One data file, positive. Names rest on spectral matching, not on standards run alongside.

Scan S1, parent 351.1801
227.1430 43 C16H19O+
245.1538 43 C16H21O2+
259.1690 42
269.1534 52 C18H21O2+ loss of CH6O4
273.1488 51 C17H21O3+ loss of C2H6O3
287.1643 100 C18H23O3+ loss of CH2O2 + H2O
305.1748 55 C18H25O4+ loss of CH2O2
315.1589 67
333.1693 95
351.1806 73 C19H27O6+ (precursor)
Call: Ion C19H27O6+, likely [M+H]+ of C19H26O6; structure open. Estimated probability 0.92. RT 448 s.

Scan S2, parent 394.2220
285.1485 35 C18H21O3+
313.1432 37
313.1800 52 C20H25O3+ loss of CH7NO3
331.1536 64
331.1908 54 C20H27O4+ loss of CH5NO2
341.1750 43 C21H25O4+ loss of 2 H2O + NH3
359.1476 87
359.1857 100 C21H27O5+ loss of H2O + NH3
377.1582 94
377.1967 84 C21H29O6+ loss of NH3
Call: Ion C21H32NO6+, likely [M+NH4]+ of C21H28O6; structure open. Estimated probability 0.97. RT 450 s.

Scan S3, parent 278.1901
84.0814 8 C5H10N+
91.0548 34 C7H7+
105.0703 25 C8H9+
117.0701 23 C9H9+
155.0856 7 C12H11+
191.0856 14 C15H11+ loss of C5H13N
218.1075 7
233.1325 42 C18H17+ loss of C2H7N
246.1126 7
278.1908 100 C20H24N+ (precursor)
Call: Composition C20H24N+; not identified further. Class: Dibenzocycloheptenes. Estimated probability 1.00. RT 454 s.

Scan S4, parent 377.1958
157.1014 44 C12H13+
271.1333 44 C17H19O3+
299.1648 48 C19H23O3+ loss of C2H6O3
313.1802 72 C20H25O3+ loss of CH2O2 + H2O
331.1544 46 C19H23O5+ loss of C2H6O
331.1913 56 C20H27O4+ loss of CH2O2
341.1753 62 C21H25O4+ loss of 2 H2O
359.1481 62
359.1861 100 C21H27O5+ loss of H2O
377.1972 75 C21H29O6+ (precursor)
Call: Composition C21H29O6+; not identified further. May be an in-source fragment. Estimated probability 1.00. RT 456 s.

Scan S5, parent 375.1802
145.1014 29 C11H13+
173.0965 18 C12H13O+
269.1537 22 C18H21O2+
283.1692 24 C19H23O2+ loss of C2H4O4
297.1481 18
311.1642 27 C20H23O3+ loss of CH2O2 + H2O
315.1589 19
329.1748 30 C20H25O4+ loss of CH2O2
357.1698 41 C21H25O5+ loss of H2O
375.1798 100 C21H27O6+ (precursor)
Call: Composition C21H27O6+; not identified further. Estimated probability 1.00. RT 460 s.

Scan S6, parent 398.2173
285.1485 29 C18H21O3+
303.1595 35 C18H23O4+ loss of C2H9NO3
317.1750 50 C19H25O4+ loss of CH7NO3
321.1703 42 C18H25O5+ loss of C2H7NO2
335.1856 52 C19H27O5+ loss of CH5NO2
345.1699 56 C20H25O5+ loss of 2 H2O + NH3
363.1410 36
363.1804 100 C20H27O6+ loss of H2O + NH3
381.1514 32
381.1908 68 C20H29O7+ loss of NH3
Call: Ion C20H32NO7+, likely [M+NH4]+ of C20H28O7; structure open. Estimated probability 0.98. RT 460 s.

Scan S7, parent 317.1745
155.0857 23 C12H11+
157.1012 35 C12H13+
197.1327 34 C15H17+
215.1431 33 C15H19O+
219.1016 25 C13H15O3+ loss of C6H10O
257.1541 22 C17H21O2+ loss of C2H4O2
271.1696 40 C18H23O2+ loss of CH2O2
299.1280 26
299.1645 44 C19H23O3+ loss of H2O
317.1751 100 C19H25O4+ (precursor)
Call: Composition C19H25O4+; not identified further. Estimated probability 1.00. RT 463 s.

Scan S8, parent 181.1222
93.0704 5 C7H9+ loss of C4H8O2
95.0860 6 C7H11+ loss of C4H6O2
107.0859 11 C8H11+ loss of C3H6O2
121.1014 8 C9H13+ loss of C2H4O2
123.0806 2 C8H11O+ loss of C3H6O
135.1169 24 C10H15+ loss of CH2O2
139.0754 4 C8H11O2+ loss of C3H6
145.1012 6 C11H13+ loss of 2 H2O
163.1117 19 C11H15O+ loss of H2O
181.1223 100 C11H17O2+ (precursor)
Call: [M+H]+ of Dihydroactinidiolide (C11H16O2); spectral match. O=C1C=C2C(C)(C)CCCC2(C)O1. RT 468 s.

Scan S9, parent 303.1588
157.1013 16 C12H13+
171.1167 15 C13H15+
197.1324 16 C15H17+
215.1426 14
239.1427 18
241.1588 17 C17H21O+ loss of CH2O3
243.1380 25 C16H19O2+ loss of C2H4O2
257.1541 37 C17H21O2+ loss of CH2O2
285.1490 40 C18H21O3+ loss of H2O
303.1596 100 C18H23O4+ (precursor)
Call: Composition C18H23O4+; not identified further. Estimated probability 1.00. RT 471 s.

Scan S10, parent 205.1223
85.0290 20 C4H5O2+
93.0704 3 C7H9+
107.0859 5 C8H11+ loss of C5H6O2
119.0857 7 C9H11+ loss of C4H6O2
121.1014 7 C9H13+ loss of C4H4O2
145.1012 6 C11H13+ loss of C2H4O2
159.1169 4 C12H15+ loss of CH2O2
163.1117 11 C11H15O+ loss of C2H2O
175.1118 3 C12H15O+ loss of CH2O
205.1223 100 C13H17O2+ (precursor)
Call: Composition C13H17O2+; not identified further. Estimated probability 1.00. RT 472 s.

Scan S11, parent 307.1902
159.1170 19 C12H15+
173.0963 17 C12H13O+
173.1326 17 C13H17+
229.1219 18
247.1691 24 C16H23O2+ loss of C2H4O2
261.1494 20 C16H21O3+ loss of C2H6O
271.1694 35 C18H23O2+ loss of 2 H2O
289.1436 22
289.1797 83 C18H25O3+ loss of H2O
307.1905 100 C18H27O4+ (precursor)
Call: Composition C18H27O4+; not identified further. Estimated probability 1.00. RT 473 s.

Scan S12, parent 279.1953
121.1013 21 C9H13+
159.1169 28 C12H15+
173.1326 24 C13H17+
175.1481 32 C13H19+
219.1375 20
233.1534 31 C15H21O2+ loss of C2H6O
243.1743 19 C17H23O+ loss of 2 H2O
261.1487 31
261.1850 41 C17H25O2+ loss of H2O
279.1955 100 C17H27O3+ (precursor)
Call: Composition C17H27O3+; not identified further. Estimated probability 1.00. RT 474 s.

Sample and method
Source given for the study: environmental samples
Instrument: Q Exactive
Preparation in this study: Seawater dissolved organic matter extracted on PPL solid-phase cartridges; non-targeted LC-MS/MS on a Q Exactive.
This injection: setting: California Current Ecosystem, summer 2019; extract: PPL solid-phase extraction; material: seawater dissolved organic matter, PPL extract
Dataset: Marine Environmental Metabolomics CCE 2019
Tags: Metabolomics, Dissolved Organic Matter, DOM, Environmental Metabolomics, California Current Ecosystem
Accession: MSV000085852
